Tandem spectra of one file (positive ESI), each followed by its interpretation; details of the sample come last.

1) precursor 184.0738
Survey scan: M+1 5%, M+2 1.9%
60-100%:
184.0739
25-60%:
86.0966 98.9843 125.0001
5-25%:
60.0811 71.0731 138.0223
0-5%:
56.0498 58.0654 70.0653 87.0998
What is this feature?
Ion formula C5H15NO4P+; adduct and structure open. Eluted at 15.5 min. CE 53.
Annotated peaks: 184.0739: C5H15NO4P+ (precursor); 125.0001: C2H6O4P+; 98.9843: H4O4P+; 86.0966: C5H12N+; 70.0653: C4H8N+; 60.0811: C3H10N+; 58.0654: C3H8N+; 56.0498: C3H6N+

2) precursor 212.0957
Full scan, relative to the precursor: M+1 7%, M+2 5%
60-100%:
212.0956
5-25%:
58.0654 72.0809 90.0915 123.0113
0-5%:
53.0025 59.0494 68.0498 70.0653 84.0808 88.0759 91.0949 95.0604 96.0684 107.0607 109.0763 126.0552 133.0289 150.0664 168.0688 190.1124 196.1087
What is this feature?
Ion formula C7H18NO4S+; adduct and structure open. Eluted at 15.6 min. CE 53.
Ranked candidates for C7H17NO4S [M+H]+: C[N+](C)(CCO)CCCS(=O)(=O)[O-] (0.30); other (0.70)
Annotated peaks: 212.0956: C7H18NO4S+ (precursor); 168.0688: C5H14NO3S+; 126.0552: C6H8NO2+; 123.0113: C3H7O3S+; 90.0915: C4H12NO+; 88.0759: C4H10NO+; 84.0808: C5H10N+; 72.0809: C4H10N+; 70.0653: C4H8N+; 68.0498: C4H6N+; 59.0494: C3H7O+; 58.0654: C3H8N+; 53.0025: C3HO+

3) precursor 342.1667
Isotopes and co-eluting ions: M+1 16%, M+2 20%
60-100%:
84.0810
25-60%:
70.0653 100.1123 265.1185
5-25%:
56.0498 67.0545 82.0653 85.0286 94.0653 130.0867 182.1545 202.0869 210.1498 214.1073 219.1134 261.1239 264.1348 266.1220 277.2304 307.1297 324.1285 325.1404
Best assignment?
Best ion formula, uncertain: C15H24N3O6+. Eluted at 15.8 min. CE 53.
Annotated peaks: 325.1404: C15H21N2O6+; 307.1297: C15H19N2O5+; 265.1185: C13H17N2O4+; 264.1348: C13H18N3O3+; 261.1239: C14H17N2O3+; 219.1134: C12H15N2O2+; 214.1073: C10H16NO4+; 210.1498: C12H20NO2+; 202.0869: C12H12NO2+; 182.1545: C11H20NO+; 130.0867: C6H12NO2+; 100.1123: C6H14N+; 94.0653: C6H8N+; 85.0286: C4H5O2+; 84.0810: C5H10N+; 82.0653: C5H8N+; 70.0653: C4H8N+; 67.0545: C5H7+; 56.0498: C3H6N+

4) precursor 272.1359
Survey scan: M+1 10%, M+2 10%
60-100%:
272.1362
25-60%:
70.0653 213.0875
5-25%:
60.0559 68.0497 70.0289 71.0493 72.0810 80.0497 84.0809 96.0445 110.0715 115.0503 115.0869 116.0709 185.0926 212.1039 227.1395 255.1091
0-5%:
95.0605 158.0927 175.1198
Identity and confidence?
Ion C10H18N5O4+, likely [M+H]+ of C10H17N5O4; structure open. Class: Carboxylic acids and derivatives. Eluted at 15.6 min. CE 53.
Annotated peaks: 272.1362: C10H18N5O4+ (precursor); 255.1091: C10H15N4O4+; 213.0875: C9H13N2O4+; 212.1039: C9H14N3O3+; 185.0926: C8H13N2O3+; 175.1198: C6H15N4O2+; 158.0927: C6H12N3O2+; 116.0709: C5H10NO2+; 115.0869: C5H11N2O+; 115.0503: C4H7N2O2+; 110.0715: C5H8N3+; 96.0445: C5H6NO+; 95.0605: C5H7N2+; 84.0809: C5H10N+; 80.0497: C5H6N+; 72.0810: C4H10N+; 71.0493: C4H7O+; 70.0653: C4H8N+; 70.0289: C3H4NO+; 68.0497: C4H6N+

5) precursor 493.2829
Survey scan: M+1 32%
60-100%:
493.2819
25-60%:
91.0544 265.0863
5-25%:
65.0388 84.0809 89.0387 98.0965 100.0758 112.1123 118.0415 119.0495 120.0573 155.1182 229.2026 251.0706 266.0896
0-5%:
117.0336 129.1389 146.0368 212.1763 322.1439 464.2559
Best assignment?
Ion C28H37N4O4+, likely [M+H]+ of C28H36N4O4; structure open. Eluted at 15.6 min. CE 53.
Ranked candidates for C28H36N4O4 [M+H]+: O=C1C2c3cc(ccc3OC2c2ccc(O)cc2)C2CC(O)=NCCCN1CCCCNCCCN2 (0.10); O=C1CC2NCCCNCCCCN(CCCN1)C(=O)C=Cc1ccc(O)c(c1)Oc1ccc2cc1 (0.04); other (0.86)
Annotated peaks: 493.2819: C28H37N4O4+ (precursor); 464.2559: C27H34N3O4+; 322.1439: C20H20NO3+; 265.0863: C17H13O3+; 251.0706: C16H11O3+; 229.2026: C11H25N4O+; 212.1763: C11H22N3O+; 155.1182: C8H15N2O+; 146.0368: C9H6O2+•; 129.1389: C7H17N2+; 120.0573: C8H8O+•; 119.0495: C8H7O+; 118.0415: C8H6O+•; 117.0336: C8H5O+; 112.1123: C7H14N+; 100.0758: C5H10NO+; 98.0965: C6H12N+; 91.0544: C7H7+; 89.0387: C7H5+; 84.0809: C5H10N+; 65.0388: C5H5+

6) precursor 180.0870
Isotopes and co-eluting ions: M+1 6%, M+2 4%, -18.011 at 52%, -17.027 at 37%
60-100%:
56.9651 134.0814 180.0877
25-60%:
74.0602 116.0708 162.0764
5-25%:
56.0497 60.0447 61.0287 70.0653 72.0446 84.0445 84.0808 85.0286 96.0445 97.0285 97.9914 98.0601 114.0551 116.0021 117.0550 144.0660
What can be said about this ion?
Ion C6H14NO5+, likely [M+H]+ of C6H13NO5; structure open. Eluted at 15.7 min. CE 53.
Ranked candidates for C6H13NO5 [M+H]+: 2-(2,3,4-trihydroxybutylamino)acetic acid, O=C(O)CNCC(O)C(O)CO (0.16); CNC(C(=O)O)C(O)C(O)CO (in silico) (0.04); other (0.80)
Annotated peaks: 180.0877: C6H14NO5+ (precursor); 162.0764: C6H12NO4+; 144.0660: C6H10NO3+; 134.0814: C5H12NO3+; 117.0550: C5H9O3+; 116.0708: C5H10NO2+; 114.0551: C5H8NO2+; 98.0601: C5H8NO+; 97.0285: C5H5O2+; 96.0445: C5H6NO+; 85.0286: C4H5O2+; 84.0808: C5H10N+; 84.0445: C4H6NO+; 74.0602: C3H8NO+; 72.0446: C3H6NO+; 70.0653: C4H8N+; 61.0287: C2H5O2+; 60.0447: C2H6NO+; 56.0497: C3H6N+

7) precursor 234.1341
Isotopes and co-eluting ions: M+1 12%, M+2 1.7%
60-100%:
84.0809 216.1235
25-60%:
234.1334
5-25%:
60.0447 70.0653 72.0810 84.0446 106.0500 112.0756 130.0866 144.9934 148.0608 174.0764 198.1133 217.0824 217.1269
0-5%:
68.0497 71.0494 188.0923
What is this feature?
Ion C10H20NO5+, likely [M+H]+ of C10H19NO5; structure open. Eluted at 15.9 min. CE 53.
Annotated peaks: 234.1334: C10H20NO5+ (precursor); 216.1235: C10H18NO4+; 198.1133: C10H16NO3+; 188.0923: C8H14NO4+; 174.0764: C7H12NO4+; 148.0608: C5H10NO4+; 130.0866: C6H12NO2+; 112.0756: C6H10NO+; 106.0500: C3H8NO3+; 84.0809: C5H10N+; 84.0446: C4H6NO+; 72.0810: C4H10N+; 71.0494: C4H7O+; 70.0653: C4H8N+; 68.0497: C4H6N+; 60.0447: C2H6NO+

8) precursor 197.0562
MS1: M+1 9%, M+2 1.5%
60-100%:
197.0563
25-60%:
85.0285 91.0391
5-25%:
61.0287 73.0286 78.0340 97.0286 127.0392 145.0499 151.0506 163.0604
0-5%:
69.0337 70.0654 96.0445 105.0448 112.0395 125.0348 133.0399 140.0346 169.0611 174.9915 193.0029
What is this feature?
Formula only (level 4): C8H8N2O4, [M+H]+. Eluted at 15.6 min. CE 53.
Annotated peaks: 197.0563: C8H9N2O4+ (precursor); 169.0611: C7H9N2O3+; 151.0506: C7H7N2O2+; 140.0346: C6H6NO3+; 133.0399: C7H5N2O+; 127.0392: C6H7O3+; 125.0348: C5H5N2O2+; 112.0395: C5H6NO2+; 105.0448: C6H5N2+; 97.0286: C5H5O2+; 96.0445: C5H6NO+; 85.0285: C4H5O2+; 78.0340: C5H4N+; 73.0286: C3H5O2+; 69.0337: C4H5O+; 61.0287: C2H5O2+

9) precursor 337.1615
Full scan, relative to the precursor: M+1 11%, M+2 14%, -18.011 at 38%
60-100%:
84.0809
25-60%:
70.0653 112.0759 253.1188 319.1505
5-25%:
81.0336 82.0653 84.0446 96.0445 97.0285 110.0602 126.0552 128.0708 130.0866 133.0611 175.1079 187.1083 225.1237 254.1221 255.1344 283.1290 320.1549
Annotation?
Ion C13H25N2O8+, likely [M+H]+ of C13H24N2O8; structure open. Class: Carboxylic acids and derivatives. Eluted at 15.8 min. CE 53.
Ranked candidates for C13H24N2O8 [M+H]+: N(alpha)-formyl-N(epsilon)-fructosyllysine, O=CNC(CCCCNCC(=O)C(O)C(O)C(O)CO)C(=O)O (0.09); O=CNCCCCC(NCC(=O)C(O)C(O)C(O)CO)C(=O)O (in silico) (0.03); other (0.88)
Annotated peaks: 319.1505: C13H23N2O7+; 283.1290: C13H19N2O5+; 255.1344: C12H19N2O4+; 253.1188: C12H17N2O4+; 225.1237: C11H17N2O3+; 187.1083: C8H15N2O3+; 175.1079: C7H15N2O3+; 133.0611: C4H9N2O3+; 130.0866: C6H12NO2+; 128.0708: C6H10NO2+; 126.0552: C6H8NO2+; 112.0759: C6H10NO+; 110.0602: C6H8NO+; 97.0285: C5H5O2+; 96.0445: C5H6NO+; 84.0809: C5H10N+; 84.0446: C4H6NO+; 82.0653: C5H8N+; 81.0336: C5H5O+; 70.0653: C4H8N+

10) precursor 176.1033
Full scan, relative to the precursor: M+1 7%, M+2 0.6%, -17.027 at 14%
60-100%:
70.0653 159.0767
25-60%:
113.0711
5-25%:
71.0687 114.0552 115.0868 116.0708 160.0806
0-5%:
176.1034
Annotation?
Putatively Citrulline (C6H13N3O3, [M+H]+): NC(=O)NCCCC(N)C(=O)O. Eluted at 16.0 min. CE 53.
Annotated peaks: 176.1034: C6H14N3O3+ (precursor); 159.0767: C6H11N2O3+; 116.0708: C5H10NO2+ from *CCCC(N)C(=O)O; 115.0868: C5H11N2O+; 114.0552: C5H8NO2+; 113.0711: C5H9N2O+; 70.0653: C4H8N+

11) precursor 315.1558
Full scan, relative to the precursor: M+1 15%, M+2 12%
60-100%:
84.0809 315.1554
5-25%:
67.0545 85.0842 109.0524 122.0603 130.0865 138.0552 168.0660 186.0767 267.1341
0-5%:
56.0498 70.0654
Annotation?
Ion formula C14H23N2O6+; adduct and structure open. Eluted at 15.9 min. CE 53.
Annotated peaks: 315.1554: C14H23N2O6+ (precursor); 267.1341: C13H19N2O4+; 186.0767: C8H12NO4+; 168.0660: C8H10NO3+; 138.0552: C7H8NO2+; 130.0865: C6H12NO2+; 122.0603: C7H8NO+; 84.0809: C5H10N+; 70.0654: C4H8N+; 67.0545: C5H7+; 56.0498: C3H6N+

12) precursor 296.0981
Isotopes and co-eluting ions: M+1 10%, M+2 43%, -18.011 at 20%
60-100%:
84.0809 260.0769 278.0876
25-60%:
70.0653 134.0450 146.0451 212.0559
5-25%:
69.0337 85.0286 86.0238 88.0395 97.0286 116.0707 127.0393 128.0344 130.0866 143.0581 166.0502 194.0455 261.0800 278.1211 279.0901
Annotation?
Ion C10H18NO9+, likely [M+H]+ of C10H17NO9; structure open. Eluted at 15.7 min. CE 53.
Ranked candidates for C10H17NO9 [M+H]+: O=C(O)CC(NCC1(O)OC(CO)C(O)C1O)C(=O)O (0.11); O=C(O)CC(NCC(=O)C(O)C(O)C(O)CO)C(=O)O (0.05); other (0.84)
Annotated peaks: 278.0876: C10H16NO8+; 260.0769: C10H14NO7+; 212.0559: C9H10NO5+; 194.0455: C9H8NO4+; 166.0502: C8H8NO3+; 146.0451: C5H8NO4+; 134.0450: C4H8NO4+; 130.0866: C6H12NO2+; 128.0344: C5H6NO3+; 127.0393: C6H7O3+; 116.0707: C5H10NO2+; 97.0286: C5H5O2+; 88.0395: C3H6NO2+; 86.0238: C3H4NO2+; 85.0286: C4H5O2+; 84.0809: C5H10N+; 70.0653: C4H8N+; 69.0337: C4H5O+

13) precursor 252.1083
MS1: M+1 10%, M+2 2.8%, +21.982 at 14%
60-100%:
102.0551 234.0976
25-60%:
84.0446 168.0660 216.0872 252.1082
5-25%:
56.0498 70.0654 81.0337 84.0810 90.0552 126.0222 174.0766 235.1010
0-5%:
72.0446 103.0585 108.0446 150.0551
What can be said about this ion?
Ion C9H18NO7+, likely [M+H]+ of C9H17NO7; structure open. Class: Carboxylic acids and derivatives. Eluted at 15.5 min. CE 53.
Annotated peaks: 252.1082: C9H18NO7+ (precursor); 234.0976: C9H16NO6+; 216.0872: C9H14NO5+; 174.0766: C7H12NO4+; 168.0660: C8H10NO3+; 150.0551: C8H8NO2+; 108.0446: C6H6NO+; 102.0551: C4H8NO2+; 90.0552: C3H8NO2+; 84.0810: C5H10N+; 84.0446: C4H6NO+; 81.0337: C5H5O+; 72.0446: C3H6NO+; 70.0654: C4H8N+; 56.0498: C3H6N+

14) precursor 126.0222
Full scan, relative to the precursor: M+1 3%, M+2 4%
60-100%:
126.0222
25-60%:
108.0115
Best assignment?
Taurine, NCCS(=O)(=O)O; C2H7NO3S, [M+H]+. No standard was run. Eluted at 15.6 min. CE 53.
Ranked candidates for C2H7NO3S [M+H]+: Taurine, NCCS(=O)(=O)O (0.93); other (0.07)
Annotated peaks: 126.0222: C2H8NO3S+ (precursor); 108.0115: C2H6NO2S+

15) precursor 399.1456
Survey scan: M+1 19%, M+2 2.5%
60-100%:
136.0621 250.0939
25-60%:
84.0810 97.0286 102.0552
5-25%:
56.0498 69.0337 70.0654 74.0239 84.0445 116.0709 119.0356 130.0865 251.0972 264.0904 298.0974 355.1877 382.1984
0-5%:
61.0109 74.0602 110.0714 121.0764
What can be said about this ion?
C15H23N6O5S, [M]+: S-adenosyl-L-methionine or an isomer (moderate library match). C[S+](CCC(N)C(=O)O)CC1OC(n2cnc3c(N)ncnc32)C(O)C1O. Eluted at 16.0 min. CE 53.
Annotated peaks: 298.0974: C11H16N5O3S+; 264.0904: C10H18NO5S+; 250.0939: C10H12N5O3+; 136.0621: C5H6N5+; 102.0552: C4H8NO2+; 97.0286: C5H5O2+; 84.0445: C4H6NO+; 74.0602: C3H8NO+; 74.0239: C2H4NO2+; 69.0337: C4H5O+; 61.0109: C2H5S+; 56.0498: C3H6N+

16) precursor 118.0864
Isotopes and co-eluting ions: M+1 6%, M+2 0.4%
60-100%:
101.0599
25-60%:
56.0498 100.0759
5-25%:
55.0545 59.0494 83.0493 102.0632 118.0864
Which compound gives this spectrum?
Level 3: C5H11NO2 | [M+H]+ | 5-aminopentanoate or isomer | OC(=O)CCCCN The isomer 3-Amino-2,2-dimethylpropanoic acid (CC(C)(CN)C(=O)O) fits about as well. Eluted at 15.5 min. CE 53.
Annotated peaks: 118.0864: C5H12NO2+ (precursor); 101.0599: C5H9O2+; 100.0759: C5H10NO+; 83.0493: C5H7O+; 59.0494: C3H7O+; 56.0498: C3H6N+; 55.0545: C4H7+

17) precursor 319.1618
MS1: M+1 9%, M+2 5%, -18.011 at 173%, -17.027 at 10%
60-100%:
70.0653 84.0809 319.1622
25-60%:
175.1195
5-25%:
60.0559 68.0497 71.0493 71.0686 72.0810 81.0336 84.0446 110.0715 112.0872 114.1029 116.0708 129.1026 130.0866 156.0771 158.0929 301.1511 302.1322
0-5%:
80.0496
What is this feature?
Best ion formula, uncertain: C12H23N4O6+. Eluted at 16.0 min. CE 53.
Annotated peaks: 319.1622: C12H23N4O6+ (precursor); 301.1511: C12H21N4O5+; 175.1195: C6H15N4O2+; 158.0929: C6H12N3O2+; 156.0771: C6H10N3O2+; 130.0866: C6H12NO2+; 129.1026: C6H13N2O+; 116.0708: C5H10NO2+; 114.1029: C5H12N3+; 112.0872: C5H10N3+; 110.0715: C5H8N3+; 84.0809: C5H10N+; 84.0446: C4H6NO+; 81.0336: C5H5O+; 80.0496: C5H6N+; 72.0810: C4H10N+; 71.0493: C4H7O+; 70.0653: C4H8N+; 68.0497: C4H6N+

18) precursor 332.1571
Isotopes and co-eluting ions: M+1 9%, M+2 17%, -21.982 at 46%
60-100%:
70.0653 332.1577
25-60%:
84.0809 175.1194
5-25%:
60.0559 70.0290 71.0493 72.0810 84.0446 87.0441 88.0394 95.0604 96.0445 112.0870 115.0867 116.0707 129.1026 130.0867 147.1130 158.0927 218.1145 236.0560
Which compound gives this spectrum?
Best ion formula, uncertain: C12H22N5O6+. Eluted at 15.5 min. CE 53.
Annotated peaks: 332.1577: C12H22N5O6+ (precursor); 218.1145: C8H16N3O4+; 175.1194: C6H15N4O2+; 158.0927: C6H12N3O2+; 147.1130: C6H15N2O2+; 130.0867: C6H12NO2+; 129.1026: C6H13N2O+; 116.0707: C5H10NO2+; 115.0867: C5H11N2O+; 112.0870: C5H10N3+; 96.0445: C5H6NO+; 95.0604: C5H7N2+; 88.0394: C3H6NO2+; 87.0441: C4H7O2+; 84.0809: C5H10N+; 84.0446: C4H6NO+; 72.0810: C4H10N+; 71.0493: C4H7O+; 70.0653: C4H8N+; 70.0290: C3H4NO+

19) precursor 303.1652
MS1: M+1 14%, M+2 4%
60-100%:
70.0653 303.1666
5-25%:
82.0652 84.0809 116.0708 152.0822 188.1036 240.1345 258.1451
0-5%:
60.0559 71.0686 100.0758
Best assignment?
Ion C12H23N4O5+, likely [M+H]+ of C12H22N4O5; structure open. Eluted at 16.0 min. CE 53.
Annotated peaks: 303.1666: C12H23N4O5+ (precursor); 258.1451: C11H20N3O4+; 240.1345: C11H18N3O3+; 188.1036: C7H14N3O3+; 152.0822: C7H10N3O+; 116.0708: C5H10NO2+; 100.0758: C5H10NO+; 84.0809: C5H10N+; 82.0652: C5H8N+; 70.0653: C4H8N+

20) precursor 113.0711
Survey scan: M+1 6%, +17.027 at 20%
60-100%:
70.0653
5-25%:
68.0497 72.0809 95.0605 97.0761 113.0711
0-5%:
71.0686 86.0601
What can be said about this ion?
Ion formula C5H9N2O+; adduct and structure open. Possibly formed in the source. Eluted at 15.9 min. CE 53.
Annotated peaks: 113.0711: C5H9N2O+ (precursor); 95.0605: C5H7N2+; 86.0601: C4H8NO+; 70.0653: C4H8N+; 68.0497: C4H6N+

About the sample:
Organism listed for the study: Mus musculus
Acquired on: Thermo Q Exactive Orbitrap
Preparation in this study: Stool homogenized in 50% acetonitrile, extracted with cold methanol containing labelled internal standards; 10 uL injected on HILIC (ZIC-pHILIC) LC-MS, Q Exactive Orbitrap, full scan with polarity switching, 85-1275 m/z; IDEOM processing.
Sample metadata: chromatography: HILIC; Merck SeQuant ZIC-pHILIC (150 x 2.1mm,5um); material: Feces
Dataset: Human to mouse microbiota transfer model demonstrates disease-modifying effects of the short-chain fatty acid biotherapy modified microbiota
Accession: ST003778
